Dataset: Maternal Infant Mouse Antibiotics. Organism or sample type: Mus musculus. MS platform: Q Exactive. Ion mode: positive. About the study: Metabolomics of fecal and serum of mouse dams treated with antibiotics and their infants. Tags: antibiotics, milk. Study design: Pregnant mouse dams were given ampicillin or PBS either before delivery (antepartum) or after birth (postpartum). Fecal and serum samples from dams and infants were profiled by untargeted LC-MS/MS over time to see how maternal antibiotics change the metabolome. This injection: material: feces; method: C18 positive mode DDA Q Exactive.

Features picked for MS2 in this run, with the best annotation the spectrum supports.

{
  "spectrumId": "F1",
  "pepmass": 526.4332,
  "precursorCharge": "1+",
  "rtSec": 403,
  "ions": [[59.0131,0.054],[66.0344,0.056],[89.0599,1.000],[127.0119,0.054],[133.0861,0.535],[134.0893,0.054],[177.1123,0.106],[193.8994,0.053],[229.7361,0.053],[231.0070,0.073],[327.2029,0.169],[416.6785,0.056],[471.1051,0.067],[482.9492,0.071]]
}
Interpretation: Likely formula C27H56O8 ([M+NH4]+, ion C27H60NO8+). Likely class: Organooxygen compounds. Estimated probability 0.95.
Assigned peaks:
59.0131: C2H3O2+
327.2029: C14H31O8+ (loss of C13H29N)
Ranked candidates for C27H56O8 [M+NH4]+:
CCCCCCCCCCCCCOCCOCCOCCOCCOCCOCCOCCO (19%)
CCCCCCCCCCCC(C)OCCOCCOCCOCCOCCOCCOCCO (in silico) (10%)
something else (71%)

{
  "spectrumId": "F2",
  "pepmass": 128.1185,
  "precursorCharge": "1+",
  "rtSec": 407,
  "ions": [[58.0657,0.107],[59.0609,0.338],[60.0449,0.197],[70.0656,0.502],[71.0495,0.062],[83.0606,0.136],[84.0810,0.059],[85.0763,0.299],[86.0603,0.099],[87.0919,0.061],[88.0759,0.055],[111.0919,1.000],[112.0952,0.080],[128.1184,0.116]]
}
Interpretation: The ion is C6H14N3+. Estimated probability 1.00.
Assigned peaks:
58.0657: C3H8N+ (loss of C3H6N2)
59.0609: C2H7N2+ (loss of C4H7N)
70.0656: C4H8N+ (loss of C2H6N2)
83.0606: C4H7N2+ (loss of C2H7N)
84.0810: C5H10N+ (loss of CH4N2)
85.0763: C4H9N2+ (loss of C2H5N)
87.0919: C4H11N2+ (loss of C2H3N)
111.0919: C6H11N2+ (loss of NH3)
128.1184: precursor
Ranked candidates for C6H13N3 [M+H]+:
2-(2-methyl-4,5-dihydroimidazol-1-yl)ethanamine, CC1=NCCN1CCN (10%)
something else (90%)

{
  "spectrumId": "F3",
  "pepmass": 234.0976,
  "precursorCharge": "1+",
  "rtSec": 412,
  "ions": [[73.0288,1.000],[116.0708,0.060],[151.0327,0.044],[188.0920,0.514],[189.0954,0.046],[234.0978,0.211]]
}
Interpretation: The ion is C9H16NO6+. Likely class: Carboxylic acids and derivatives. Estimated probability 0.99.
Assigned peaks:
73.0288: C3H5O2+ (loss of C6H11NO4)
116.0708: C5H10NO2+ (loss of C4H6O4)
188.0920: C8H14NO4+ (loss of CH2O2)
234.0978: precursor
Ranked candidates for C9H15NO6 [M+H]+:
2-[bis(2-formyloxyethyl)amino]ethyl formate, O=COCCN(CCOC=O)CCOC=O (42%)
3-[bis(2-formyloxyethyl)amino]propanoic acid, O=COCCN(CCOC=O)CCC(=O)O (5%)
3-[bis(2-carboxyethyl)amino]propanoic acid, O=C(O)CCN(CCC(=O)O)CCC(=O)O (4%)
something else (49%)

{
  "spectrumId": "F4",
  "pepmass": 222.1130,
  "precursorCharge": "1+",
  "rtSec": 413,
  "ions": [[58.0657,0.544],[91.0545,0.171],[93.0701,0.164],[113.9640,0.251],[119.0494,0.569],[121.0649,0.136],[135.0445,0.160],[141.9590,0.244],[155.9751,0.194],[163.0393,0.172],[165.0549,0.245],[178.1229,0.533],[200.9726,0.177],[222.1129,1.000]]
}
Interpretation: The ion is C12H16NO3+. Estimated probability 1.00.
Assigned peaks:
58.0657: C3H8N+ (loss of C9H8O3)
91.0545: C7H7+ (loss of C5H9NO3)
93.0701: C7H9+ (loss of C5H7NO3)
119.0494: C8H7O+ (loss of C4H9NO2)
121.0649: C8H9O+ (loss of C4H7NO2)
135.0445: C8H7O2+ (loss of C4H9NO)
163.0393: C9H7O3+ (loss of C3H9N)
165.0549: C9H9O3+ (loss of C3H7N)
178.1229: C11H16NO+ (loss of CO2)
222.1129: precursor

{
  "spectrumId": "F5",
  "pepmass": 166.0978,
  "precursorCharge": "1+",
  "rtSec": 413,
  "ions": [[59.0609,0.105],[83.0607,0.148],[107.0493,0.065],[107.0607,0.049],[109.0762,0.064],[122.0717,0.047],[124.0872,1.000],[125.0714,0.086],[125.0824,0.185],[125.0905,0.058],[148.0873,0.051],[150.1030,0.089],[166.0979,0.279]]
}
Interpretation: The ion is C8H12N3O+. Estimated probability 0.99.
Assigned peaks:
59.0609: C2H7N2+ (loss of C6H5NO)
83.0607: C4H7N2+ (loss of C4H5NO)
107.0493: C7H7O+ (loss of CH5N3)
107.0607: C6H7N2+ (loss of C2H5NO)
109.0762: C6H9N2+ (loss of C2H3NO)
122.0717: C6H8N3+ (loss of C2H4O)
124.0872: C6H10N3+ (loss of C2H2O)
125.0714: C6H9N2O+ (loss of C2H3N)
148.0873: C8H10N3+ (loss of H2O)
166.0979: precursor

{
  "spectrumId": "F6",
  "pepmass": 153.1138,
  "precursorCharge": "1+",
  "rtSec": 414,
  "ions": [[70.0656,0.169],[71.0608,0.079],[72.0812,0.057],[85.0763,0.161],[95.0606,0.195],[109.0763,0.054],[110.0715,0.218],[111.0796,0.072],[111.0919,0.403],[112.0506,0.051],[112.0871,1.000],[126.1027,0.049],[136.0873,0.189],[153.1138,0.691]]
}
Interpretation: The ion is C7H13N4+. Estimated probability 0.98.
Assigned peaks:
70.0656: C4H8N+ (loss of C3H5N3)
71.0608: C3H7N2+ (loss of C4H6N2)
72.0812: C4H10N+ (loss of C3H3N3)
85.0763: C4H9N2+ (loss of C3H4N2)
95.0606: C5H7N2+ (loss of C2H6N2)
109.0763: C6H9N2+ (loss of CH4N2)
110.0715: C5H8N3+ (loss of C2H5N)
111.0919: C6H11N2+ (loss of CH2N2)
112.0871: C5H10N3+ (loss of C2H3N)
126.1027: C6H12N3+ (loss of HCN)
136.0873: C7H10N3+ (loss of NH3)
153.1138: precursor

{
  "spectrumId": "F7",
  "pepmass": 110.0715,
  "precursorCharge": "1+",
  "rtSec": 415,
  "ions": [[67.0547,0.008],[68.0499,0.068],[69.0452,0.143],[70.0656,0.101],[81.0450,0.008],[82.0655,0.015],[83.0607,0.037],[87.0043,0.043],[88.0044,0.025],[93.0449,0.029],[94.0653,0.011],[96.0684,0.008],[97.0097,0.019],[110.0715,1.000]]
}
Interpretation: The ion is C5H8N3+. Estimated probability 1.00.
Assigned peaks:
68.0499: C4H6N+ (loss of CH2N2)
69.0452: C3H5N2+ (loss of C2H3N)
70.0656: C4H8N+ (loss of CN2)
81.0450: C4H5N2+ (loss of CH3N)
83.0607: C4H7N2+ (loss of HCN)
93.0449: C5H5N2+ (loss of NH3)
110.0715: precursor

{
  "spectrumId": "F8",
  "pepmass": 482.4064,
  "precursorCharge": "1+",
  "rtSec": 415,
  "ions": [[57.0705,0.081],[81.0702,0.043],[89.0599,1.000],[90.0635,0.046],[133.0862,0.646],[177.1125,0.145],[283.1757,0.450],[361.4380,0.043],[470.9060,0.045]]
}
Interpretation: Likely formula C25H52O7 ([M+NH4]+, ion C25H56NO7+). Likely class: Organooxygen compounds. Estimated probability 0.92.
Assigned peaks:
57.0705: C4H9+
81.0702: C6H9+
283.1757: C12H27O7+ (loss of C13H29N)
Ranked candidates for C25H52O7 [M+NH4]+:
CCCCCCCCCCCCCOCCOCCOCCOCCOCCOCCO (28%)
CCCCCCCCCCCC(C)OCCOCCOCCOCCOCCOCCO (in silico) (6%)
something else (66%)

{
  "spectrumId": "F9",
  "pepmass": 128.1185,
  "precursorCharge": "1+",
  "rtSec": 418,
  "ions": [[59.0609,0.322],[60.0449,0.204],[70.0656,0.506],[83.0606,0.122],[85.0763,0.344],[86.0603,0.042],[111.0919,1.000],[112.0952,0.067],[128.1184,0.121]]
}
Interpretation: The ion is C6H14N3+. Estimated probability 1.00.
Assigned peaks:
59.0609: C2H7N2+ (loss of C4H7N)
70.0656: C4H8N+ (loss of C2H6N2)
83.0606: C4H7N2+ (loss of C2H7N)
85.0763: C4H9N2+ (loss of C2H5N)
111.0919: C6H11N2+ (loss of NH3)
128.1184: precursor
Ranked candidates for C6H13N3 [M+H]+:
2-(2-methyl-4,5-dihydroimidazol-1-yl)ethanamine, CC1=NCCN1CCN (10%)
something else (90%)

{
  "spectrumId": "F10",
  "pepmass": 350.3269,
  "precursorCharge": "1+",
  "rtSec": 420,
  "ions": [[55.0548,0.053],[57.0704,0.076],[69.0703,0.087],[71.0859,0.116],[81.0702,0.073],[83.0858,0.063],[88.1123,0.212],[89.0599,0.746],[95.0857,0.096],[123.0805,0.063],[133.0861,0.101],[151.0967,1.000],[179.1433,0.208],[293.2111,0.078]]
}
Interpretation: The ion is C19H44NO4+. Likely class: Organooxygen compounds. Estimated probability 0.93.
Assigned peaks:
55.0548: C4H7+
57.0704: C4H9+
69.0703: C5H9+
71.0859: C5H11+
81.0702: C6H9+
83.0858: C6H11+
95.0857: C7H11+
123.0805: C8H11O+
151.0967: C6H15O4+ (loss of C13H29N)
179.1433: C12H19O+ (loss of C7H25NO3)

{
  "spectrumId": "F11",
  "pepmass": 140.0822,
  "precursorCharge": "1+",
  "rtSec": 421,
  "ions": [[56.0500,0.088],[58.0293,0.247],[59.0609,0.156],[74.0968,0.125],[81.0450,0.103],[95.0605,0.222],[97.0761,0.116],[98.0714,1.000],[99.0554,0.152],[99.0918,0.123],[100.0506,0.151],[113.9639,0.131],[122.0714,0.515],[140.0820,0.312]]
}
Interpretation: Likely formula C6H9N3O ([M+H]+, ion C6H10N3O+). Estimated probability 0.84.
Assigned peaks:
56.0500: C3H6N+ (loss of C3H4N2O)
58.0293: C2H4NO+ (loss of C4H6N2)
59.0609: C2H7N2+ (loss of C4H3NO)
81.0450: C4H5N2+ (loss of C2H5NO)
95.0605: C5H7N2+ (loss of CH3NO)
97.0761: C5H9N2+ (loss of HNCO)
98.0714: C4H8N3+ (loss of C2H2O)
99.0554: C4H7N2O+ (loss of C2H3N)
100.0506: C3H6N3O+ (loss of C3H4)
122.0714: C6H8N3+ (loss of H2O)
140.0820: precursor

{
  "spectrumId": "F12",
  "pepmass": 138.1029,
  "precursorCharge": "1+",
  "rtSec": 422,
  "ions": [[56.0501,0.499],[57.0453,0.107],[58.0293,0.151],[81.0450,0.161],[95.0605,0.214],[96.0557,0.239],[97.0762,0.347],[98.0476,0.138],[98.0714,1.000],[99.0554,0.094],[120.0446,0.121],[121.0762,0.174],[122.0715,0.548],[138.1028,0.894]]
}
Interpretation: The ion is C7H12N3+. Estimated probability 0.96.
Assigned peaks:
56.0501: C3H6N+ (loss of C4H6N2)
57.0453: C2H5N2+ (loss of C5H7N)
81.0450: C4H5N2+ (loss of C3H7N)
95.0605: C5H7N2+ (loss of C2H5N)
96.0557: C4H6N3+ (loss of C3H6)
97.0762: C5H9N2+ (loss of C2H3N)
98.0714: C4H8N3+ (loss of C3H4)
121.0762: C7H9N2+ (loss of NH3)
122.0715: C6H8N3+ (loss of CH4)
138.1028: precursor

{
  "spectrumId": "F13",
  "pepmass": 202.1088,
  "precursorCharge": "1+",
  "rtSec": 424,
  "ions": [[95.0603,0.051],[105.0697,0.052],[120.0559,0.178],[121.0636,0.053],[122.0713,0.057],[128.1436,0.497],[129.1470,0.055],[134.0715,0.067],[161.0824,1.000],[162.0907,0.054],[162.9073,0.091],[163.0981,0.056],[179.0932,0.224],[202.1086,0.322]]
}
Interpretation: The ion is C10H12N5+. Estimated probability 0.98.
Assigned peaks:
95.0603: C5H7N2+ (loss of C5H5N3)
120.0559: C6H6N3+ (loss of C4H6N2)
122.0713: C6H8N3+ (loss of C4H4N2)
134.0715: C7H8N3+ (loss of C3H4N2)
161.0824: C8H9N4+ (loss of C2H3N)
163.0981: C8H11N4+ (loss of C2HN)
202.1086: precursor

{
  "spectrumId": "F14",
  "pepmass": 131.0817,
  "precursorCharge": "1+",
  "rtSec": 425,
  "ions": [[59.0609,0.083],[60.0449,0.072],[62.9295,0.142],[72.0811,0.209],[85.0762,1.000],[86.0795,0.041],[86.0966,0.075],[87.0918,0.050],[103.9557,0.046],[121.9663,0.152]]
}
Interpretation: Likely formula C5H10N2O2 ([M+H]+, ion C5H11N2O2+). Likely class: Carboxylic acids and derivatives. Estimated probability 0.95.
Assigned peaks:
59.0609: C2H7N2+ (loss of C3H4O2)
60.0449: C2H6NO+ (loss of C3H5NO)
72.0811: C4H10N+ (loss of CHNO2)
85.0762: C4H9N2+ (loss of CH2O2)
87.0918: C4H11N2+ (loss of CO2)
Ranked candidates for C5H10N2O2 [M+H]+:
5-methylpyrazolidine-3-carboxylic acid, CC1CC(C(=O)O)NN1 (40%)
O=C(O)C1CCCNN1 (12%)
2-(ethyldiazenyl)propanoic acid, CCN=NC(C)C(=O)O (8%)
piperazine-2-carboxylic acid, O=C(O)C1CNCCN1 (6%)
1-amino-l-proline, NN1CCCC1C(=O)O (5%)
something else (29%)

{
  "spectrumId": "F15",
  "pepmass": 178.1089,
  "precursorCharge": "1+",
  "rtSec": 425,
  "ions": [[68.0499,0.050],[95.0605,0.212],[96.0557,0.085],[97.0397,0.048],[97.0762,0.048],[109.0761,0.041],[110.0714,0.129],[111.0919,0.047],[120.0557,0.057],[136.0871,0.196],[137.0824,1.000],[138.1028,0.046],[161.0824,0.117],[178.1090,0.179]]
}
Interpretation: The ion is C8H12N5+. Estimated probability 1.00.
Assigned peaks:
68.0499: C4H6N+ (loss of C4H6N4)
95.0605: C5H7N2+ (loss of C3H5N3)
96.0557: C4H6N3+ (loss of C4H6N2)
97.0762: C5H9N2+ (loss of C3H3N3)
109.0761: C6H9N2+ (loss of C2H3N3)
110.0714: C5H8N3+ (loss of C3H4N2)
111.0919: C6H11N2+ (loss of C2HN3)
120.0557: C6H6N3+ (loss of C2H6N2)
136.0871: C7H10N3+ (loss of CH2N2)
137.0824: C6H9N4+ (loss of C2H3N)
138.1028: C7H12N3+ (loss of CN2)
161.0824: C8H9N4+ (loss of NH3)
178.1090: precursor

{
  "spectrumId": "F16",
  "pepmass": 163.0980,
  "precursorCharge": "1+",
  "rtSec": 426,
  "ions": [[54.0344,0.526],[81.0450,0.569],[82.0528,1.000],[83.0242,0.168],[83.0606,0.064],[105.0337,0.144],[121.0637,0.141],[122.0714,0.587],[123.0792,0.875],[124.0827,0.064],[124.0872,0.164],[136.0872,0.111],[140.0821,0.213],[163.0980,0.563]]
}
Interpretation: The ion is C8H11N4+. Estimated probability 1.00.
Assigned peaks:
54.0344: C3H4N+ (loss of C5H7N3)
81.0450: C4H5N2+ (loss of C4H6N2)
83.0606: C4H7N2+ (loss of C4H4N2)
121.0637: C6H7N3+•
122.0714: C6H8N3+ (loss of C2H3N)
123.0792: C6H9N3+•
124.0872: C6H10N3+ (loss of C2HN)
136.0872: C7H10N3+ (loss of HCN)
163.0980: precursor

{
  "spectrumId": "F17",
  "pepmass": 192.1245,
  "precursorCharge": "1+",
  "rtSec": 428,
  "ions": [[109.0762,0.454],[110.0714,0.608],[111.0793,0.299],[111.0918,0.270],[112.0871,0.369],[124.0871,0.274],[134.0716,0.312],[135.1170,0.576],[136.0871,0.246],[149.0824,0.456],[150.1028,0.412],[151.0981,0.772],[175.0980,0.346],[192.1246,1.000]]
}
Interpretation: The ion is C9H14N5+. Estimated probability 0.96.
Assigned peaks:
109.0762: C6H9N2+ (loss of C3H5N3)
110.0714: C5H8N3+ (loss of C4H6N2)
111.0918: C6H11N2+ (loss of C3H3N3)
112.0871: C5H10N3+ (loss of C4H4N2)
124.0871: C6H10N3+ (loss of C3H4N2)
134.0716: C7H8N3+ (loss of C2H6N2)
136.0871: C7H10N3+ (loss of C2H4N2)
149.0824: C7H9N4+ (loss of C2H5N)
150.1028: C8H12N3+ (loss of CH2N2)
151.0981: C7H11N4+ (loss of C2H3N)
175.0980: C9H11N4+ (loss of NH3)
192.1246: precursor

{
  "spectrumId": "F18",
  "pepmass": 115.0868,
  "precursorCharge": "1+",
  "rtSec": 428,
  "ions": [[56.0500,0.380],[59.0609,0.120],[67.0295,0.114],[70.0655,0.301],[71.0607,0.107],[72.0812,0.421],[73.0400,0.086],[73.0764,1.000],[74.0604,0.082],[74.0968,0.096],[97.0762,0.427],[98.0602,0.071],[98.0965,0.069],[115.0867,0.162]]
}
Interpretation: Likely formula C5H10N2O ([M+H]+, ion C5H11N2O+). Estimated probability 0.89.
Assigned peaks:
56.0500: C3H6N+ (loss of C2H5NO)
59.0609: C2H7N2+ (loss of C3H4O)
67.0295: C3H3N2+ (loss of C2H8O)
70.0655: C4H8N+ (loss of CH3NO)
71.0607: C3H7N2+ (loss of C2H4O)
72.0812: C4H10N+ (loss of HNCO)
73.0400: C2H5N2O+ (loss of C3H6)
73.0764: C3H9N2+ (loss of C2H2O)
74.0604: C3H8NO+ (loss of C2H3N)
97.0762: C5H9N2+ (loss of H2O)
98.0602: C5H8NO+ (loss of NH3)
115.0867: precursor

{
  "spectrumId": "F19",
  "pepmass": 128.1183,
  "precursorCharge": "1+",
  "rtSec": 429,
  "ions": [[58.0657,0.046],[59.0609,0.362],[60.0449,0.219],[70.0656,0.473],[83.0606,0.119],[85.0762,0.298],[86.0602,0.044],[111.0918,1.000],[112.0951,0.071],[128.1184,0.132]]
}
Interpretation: The ion is C6H14N3+. Estimated probability 1.00.
Assigned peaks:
58.0657: C3H8N+ (loss of C3H6N2)
59.0609: C2H7N2+ (loss of C4H7N)
70.0656: C4H8N+ (loss of C2H6N2)
83.0606: C4H7N2+ (loss of C2H7N)
85.0762: C4H9N2+ (loss of C2H5N)
111.0918: C6H11N2+ (loss of NH3)
128.1184: precursor
Ranked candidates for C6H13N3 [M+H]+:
2-(2-methyl-4,5-dihydroimidazol-1-yl)ethanamine, CC1=NCCN1CCN (10%)
something else (90%)

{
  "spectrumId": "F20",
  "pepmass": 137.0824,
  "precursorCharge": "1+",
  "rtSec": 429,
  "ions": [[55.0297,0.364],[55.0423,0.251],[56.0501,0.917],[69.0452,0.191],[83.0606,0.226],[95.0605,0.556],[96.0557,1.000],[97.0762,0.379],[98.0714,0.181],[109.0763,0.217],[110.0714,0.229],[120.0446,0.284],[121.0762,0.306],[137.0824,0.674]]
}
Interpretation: The ion is C6H9N4+. Estimated probability 0.96.
Assigned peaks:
55.0297: C2H3N2+ (loss of C4H6N2)
56.0501: C3H6N+ (loss of C3H3N3)
69.0452: C3H5N2+ (loss of C3H4N2)
83.0606: C4H7N2+ (loss of C2H2N2)
95.0605: C5H7N2+ (loss of CH2N2)
96.0557: C4H6N3+ (loss of C2H3N)
97.0762: C5H9N2+ (loss of CN2)
98.0714: C4H8N3+ (loss of C2HN)
110.0714: C5H8N3+ (loss of HCN)
137.0824: precursor

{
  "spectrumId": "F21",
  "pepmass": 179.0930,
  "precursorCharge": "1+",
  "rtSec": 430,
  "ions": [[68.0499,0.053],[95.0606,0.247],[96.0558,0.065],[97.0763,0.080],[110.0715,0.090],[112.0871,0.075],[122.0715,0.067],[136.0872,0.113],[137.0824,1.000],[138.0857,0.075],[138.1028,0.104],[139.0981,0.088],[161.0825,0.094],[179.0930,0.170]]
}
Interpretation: The ion is C8H11N4O+. Estimated probability 0.96.
Assigned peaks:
68.0499: C4H6N+ (loss of C4H5N3O)
95.0606: C5H7N2+ (loss of C3H4N2O)
96.0558: C4H6N3+ (loss of C4H5NO)
97.0763: C5H9N2+ (loss of C3H2N2O)
110.0715: C5H8N3+ (loss of C3H3NO)
112.0871: C5H10N3+ (loss of C3HNO)
122.0715: C6H8N3+ (loss of C2H3NO)
136.0872: C7H10N3+ (loss of HNCO)
137.0824: C6H9N4+ (loss of C2H2O)
161.0825: C8H9N4+ (loss of H2O)
179.0930: precursor

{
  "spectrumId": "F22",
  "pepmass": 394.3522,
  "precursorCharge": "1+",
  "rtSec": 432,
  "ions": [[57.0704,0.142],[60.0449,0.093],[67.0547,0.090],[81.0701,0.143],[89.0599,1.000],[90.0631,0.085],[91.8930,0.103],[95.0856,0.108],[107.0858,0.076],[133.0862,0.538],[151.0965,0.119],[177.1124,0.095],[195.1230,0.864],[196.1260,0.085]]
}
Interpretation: Likely formula C21H44O5 ([M+NH4]+, ion C21H48NO5+). Likely class: Organooxygen compounds. Estimated probability 0.94.
Assigned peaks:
57.0704: C4H9+
67.0547: C5H7+
81.0701: C6H9+
95.0856: C7H11+
107.0858: C8H11+
151.0965: C6H15O4+
195.1230: C8H19O5+ (loss of C13H29N)
Ranked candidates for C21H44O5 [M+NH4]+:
2-[2-[2-(2-tridecoxyethoxy)ethoxy]ethoxy]ethanol, CCCCCCCCCCCCCOCCOCCOCCOCCO (13%)
2-[2-[2-(2-tridecan-7-yloxyethoxy)ethoxy]ethoxy]ethanol, CCCCCCC(CCCCCC)OCCOCCOCCOCCO (6%)
CCCCCCCCCCCC(C)OCCOCCOCCOCCO (in silico) (4%)
something else (77%)

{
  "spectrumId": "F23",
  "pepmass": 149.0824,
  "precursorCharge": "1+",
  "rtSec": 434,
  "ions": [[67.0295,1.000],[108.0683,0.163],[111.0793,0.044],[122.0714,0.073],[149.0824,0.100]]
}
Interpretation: The ion is C7H9N4+. Estimated probability 1.00.
Assigned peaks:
67.0295: C3H3N2+ (loss of C4H6N2)
108.0683: C6H8N2+•
122.0714: C6H8N3+ (loss of HCN)
149.0824: precursor

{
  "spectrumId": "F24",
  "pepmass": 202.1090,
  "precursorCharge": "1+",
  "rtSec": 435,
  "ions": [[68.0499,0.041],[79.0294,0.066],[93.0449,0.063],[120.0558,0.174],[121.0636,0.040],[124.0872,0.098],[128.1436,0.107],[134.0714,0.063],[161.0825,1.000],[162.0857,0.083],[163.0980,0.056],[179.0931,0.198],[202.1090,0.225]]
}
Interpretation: The ion is C10H12N5+. Estimated probability 0.99.
Assigned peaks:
68.0499: C4H6N+ (loss of C6H6N4)
79.0294: C4H3N2+ (loss of C6H9N3)
93.0449: C5H5N2+ (loss of C5H7N3)
120.0558: C6H6N3+ (loss of C4H6N2)
124.0872: C6H10N3+ (loss of C4H2N2)
134.0714: C7H8N3+ (loss of C3H4N2)
161.0825: C8H9N4+ (loss of C2H3N)
163.0980: C8H11N4+ (loss of C2HN)
202.1090: precursor

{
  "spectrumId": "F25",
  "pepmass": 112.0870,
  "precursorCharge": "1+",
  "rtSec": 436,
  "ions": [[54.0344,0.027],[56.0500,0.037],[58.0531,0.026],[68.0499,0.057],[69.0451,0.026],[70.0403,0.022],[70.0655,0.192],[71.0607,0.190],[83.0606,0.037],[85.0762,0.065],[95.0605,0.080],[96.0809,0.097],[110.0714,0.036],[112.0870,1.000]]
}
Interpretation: The ion is C5H10N3+. Estimated probability 1.00.
Assigned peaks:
54.0344: C3H4N+ (loss of C2H6N2)
56.0500: C3H6N+ (loss of C2H4N2)
68.0499: C4H6N+ (loss of CH4N2)
69.0451: C3H5N2+ (loss of C2H5N)
70.0655: C4H8N+ (loss of CH2N2)
71.0607: C3H7N2+ (loss of C2H3N)
83.0606: C4H7N2+ (loss of CH3N)
85.0762: C4H9N2+ (loss of HCN)
95.0605: C5H7N2+ (loss of NH3)
112.0870: precursor

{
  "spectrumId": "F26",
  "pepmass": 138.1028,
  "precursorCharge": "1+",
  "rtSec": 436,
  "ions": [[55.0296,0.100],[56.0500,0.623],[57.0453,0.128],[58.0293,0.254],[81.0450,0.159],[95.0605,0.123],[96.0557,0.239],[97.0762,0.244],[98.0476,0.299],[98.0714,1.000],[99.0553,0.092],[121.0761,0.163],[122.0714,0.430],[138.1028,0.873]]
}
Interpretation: The ion is C7H12N3+. Estimated probability 0.98.
Assigned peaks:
55.0296: C2H3N2+ (loss of C5H9N)
56.0500: C3H6N+ (loss of C4H6N2)
57.0453: C2H5N2+ (loss of C5H7N)
81.0450: C4H5N2+ (loss of C3H7N)
95.0605: C5H7N2+ (loss of C2H5N)
96.0557: C4H6N3+ (loss of C3H6)
97.0762: C5H9N2+ (loss of C2H3N)
98.0714: C4H8N3+ (loss of C3H4)
121.0761: C7H9N2+ (loss of NH3)
122.0714: C6H8N3+ (loss of CH4)
138.1028: precursor

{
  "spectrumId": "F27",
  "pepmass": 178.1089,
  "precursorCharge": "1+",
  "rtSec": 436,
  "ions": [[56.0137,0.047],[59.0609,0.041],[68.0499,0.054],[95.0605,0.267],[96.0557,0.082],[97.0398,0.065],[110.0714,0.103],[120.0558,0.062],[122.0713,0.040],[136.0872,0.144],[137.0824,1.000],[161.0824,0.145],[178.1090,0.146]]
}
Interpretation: The ion is C8H12N5+. Estimated probability 1.00.
Assigned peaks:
59.0609: C2H7N2+ (loss of C6H5N3)
68.0499: C4H6N+ (loss of C4H6N4)
95.0605: C5H7N2+ (loss of C3H5N3)
96.0557: C4H6N3+ (loss of C4H6N2)
110.0714: C5H8N3+ (loss of C3H4N2)
120.0558: C6H6N3+ (loss of C2H6N2)
122.0713: C6H8N3+ (loss of C2H4N2)
136.0872: C7H10N3+ (loss of CH2N2)
137.0824: C6H9N4+ (loss of C2H3N)
161.0824: C8H9N4+ (loss of NH3)
178.1090: precursor

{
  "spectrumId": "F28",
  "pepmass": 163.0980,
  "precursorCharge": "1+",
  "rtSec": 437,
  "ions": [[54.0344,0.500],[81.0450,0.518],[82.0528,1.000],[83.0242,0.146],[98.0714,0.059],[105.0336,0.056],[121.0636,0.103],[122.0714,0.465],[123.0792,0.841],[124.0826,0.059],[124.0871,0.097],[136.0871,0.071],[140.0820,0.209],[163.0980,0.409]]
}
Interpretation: The ion is C8H11N4+. Estimated probability 1.00.
Assigned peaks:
54.0344: C3H4N+ (loss of C5H7N3)
81.0450: C4H5N2+ (loss of C4H6N2)
98.0714: C4H8N3+ (loss of C4H3N)
121.0636: C6H7N3+•
122.0714: C6H8N3+ (loss of C2H3N)
123.0792: C6H9N3+•
124.0871: C6H10N3+ (loss of C2HN)
136.0871: C7H10N3+ (loss of HCN)
163.0980: precursor

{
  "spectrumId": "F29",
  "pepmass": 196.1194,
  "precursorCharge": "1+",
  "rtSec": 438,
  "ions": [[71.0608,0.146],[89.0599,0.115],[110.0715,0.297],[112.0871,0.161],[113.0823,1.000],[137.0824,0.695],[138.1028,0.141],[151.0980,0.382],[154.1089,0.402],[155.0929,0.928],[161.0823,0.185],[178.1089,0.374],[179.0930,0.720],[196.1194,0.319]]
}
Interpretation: The ion is C8H14N5O+. Estimated probability 0.98.
Assigned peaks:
71.0608: C3H7N2+ (loss of C5H7N3O)
110.0715: C5H8N3+ (loss of C3H6N2O)
112.0871: C5H10N3+ (loss of C3H4N2O)
113.0823: C4H9N4+ (loss of C4H5NO)
137.0824: C6H9N4+ (loss of C2H5NO)
138.1028: C7H12N3+ (loss of CH2N2O)
151.0980: C7H11N4+ (loss of CH3NO)
154.1089: C6H12N5+ (loss of C2H2O)
155.0929: C6H11N4O+ (loss of C2H3N)
161.0823: C8H9N4+ (loss of H2O + NH3)
178.1089: C8H12N5+ (loss of H2O)
179.0930: C8H11N4O+ (loss of NH3)
196.1194: precursor

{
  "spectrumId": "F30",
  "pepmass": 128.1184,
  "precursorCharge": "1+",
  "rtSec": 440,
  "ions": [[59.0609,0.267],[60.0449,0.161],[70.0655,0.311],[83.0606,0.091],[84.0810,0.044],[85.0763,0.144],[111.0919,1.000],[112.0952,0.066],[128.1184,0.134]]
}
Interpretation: The ion is C6H14N3+. Estimated probability 1.00.
Assigned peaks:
59.0609: C2H7N2+ (loss of C4H7N)
70.0655: C4H8N+ (loss of C2H6N2)
83.0606: C4H7N2+ (loss of C2H7N)
84.0810: C5H10N+ (loss of CH4N2)
85.0763: C4H9N2+ (loss of C2H5N)
111.0919: C6H11N2+ (loss of NH3)
128.1184: precursor
Ranked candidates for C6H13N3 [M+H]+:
2-(2-methyl-4,5-dihydroimidazol-1-yl)ethanamine, CC1=NCCN1CCN (10%)
something else (90%)

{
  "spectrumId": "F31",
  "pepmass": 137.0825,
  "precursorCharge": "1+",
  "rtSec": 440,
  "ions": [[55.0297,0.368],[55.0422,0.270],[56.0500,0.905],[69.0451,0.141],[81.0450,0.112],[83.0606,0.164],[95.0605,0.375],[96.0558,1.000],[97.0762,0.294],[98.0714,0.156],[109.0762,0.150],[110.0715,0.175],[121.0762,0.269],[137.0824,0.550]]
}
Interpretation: The ion is C6H9N4+. Estimated probability 0.96.
Assigned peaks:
55.0297: C2H3N2+ (loss of C4H6N2)
56.0500: C3H6N+ (loss of C3H3N3)
69.0451: C3H5N2+ (loss of C3H4N2)
81.0450: C4H5N2+ (loss of C2H4N2)
83.0606: C4H7N2+ (loss of C2H2N2)
95.0605: C5H7N2+ (loss of CH2N2)
96.0558: C4H6N3+ (loss of C2H3N)
97.0762: C5H9N2+ (loss of CN2)
98.0714: C4H8N3+ (loss of C2HN)
110.0715: C5H8N3+ (loss of HCN)
137.0824: precursor

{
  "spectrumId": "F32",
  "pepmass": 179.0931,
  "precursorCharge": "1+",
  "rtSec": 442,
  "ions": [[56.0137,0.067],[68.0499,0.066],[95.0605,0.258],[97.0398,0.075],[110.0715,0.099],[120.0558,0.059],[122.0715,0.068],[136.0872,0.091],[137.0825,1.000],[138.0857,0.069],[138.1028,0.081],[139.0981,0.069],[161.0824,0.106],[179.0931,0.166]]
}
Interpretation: The ion is C8H11N4O+. Estimated probability 0.96.
Assigned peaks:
56.0137: C2H2NO+ (loss of C6H9N3)
68.0499: C4H6N+ (loss of C4H5N3O)
95.0605: C5H7N2+ (loss of C3H4N2O)
97.0398: C4H5N2O+ (loss of C4H6N2)
110.0715: C5H8N3+ (loss of C3H3NO)
120.0558: C6H6N3+ (loss of C2H5NO)
122.0715: C6H8N3+ (loss of C2H3NO)
136.0872: C7H10N3+ (loss of HNCO)
137.0825: C6H9N4+ (loss of C2H2O)
161.0824: C8H9N4+ (loss of H2O)
179.0931: precursor

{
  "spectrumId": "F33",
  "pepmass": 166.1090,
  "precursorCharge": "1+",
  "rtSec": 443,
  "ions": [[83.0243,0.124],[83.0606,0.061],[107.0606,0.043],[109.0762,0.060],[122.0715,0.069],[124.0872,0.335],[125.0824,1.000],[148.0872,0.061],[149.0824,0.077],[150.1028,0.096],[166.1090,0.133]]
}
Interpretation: The ion is C7H12N5+. Estimated probability 1.00.
Assigned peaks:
83.0606: C4H7N2+ (loss of C3H5N3)
107.0606: C6H7N2+ (loss of CH5N3)
109.0762: C6H9N2+ (loss of CH3N3)
122.0715: C6H8N3+ (loss of CH4N2)
124.0872: C6H10N3+ (loss of CH2N2)
125.0824: C5H9N4+ (loss of C2H3N)
149.0824: C7H9N4+ (loss of NH3)
166.1090: precursor
